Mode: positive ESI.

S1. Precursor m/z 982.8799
982.873 69 C63H116NO6+ (precursor)
965.847 59 C63H113O6+
947.856 13
688.627 8
687.626 90 C45H83O4+
685.612 66 C45H81O4+
683.576 19
657.586 14
655.567 100 C43H75O4+
628.553 9
627.533 84 C41H71O4+
625.513 28
599.504 61 C39H67O4+
597.481 23
337.279 9
317.247 9 C21H33O2+
261.222 50 C18H29O+
70.051 9
Level 3: TG 60:5 | C63H112O6 | [M+NH4]+. tR 690 s.

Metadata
Sample origin: Arabidopsis thaliana
Sample: method: Q-TOF positive MS/MS; genotype: transgenic line 133 (introduced gene)
Dataset: Metabolomics Workbench ST000320 - GNPS - Single treatment gene impact on Arabidopsis metabolites
Repository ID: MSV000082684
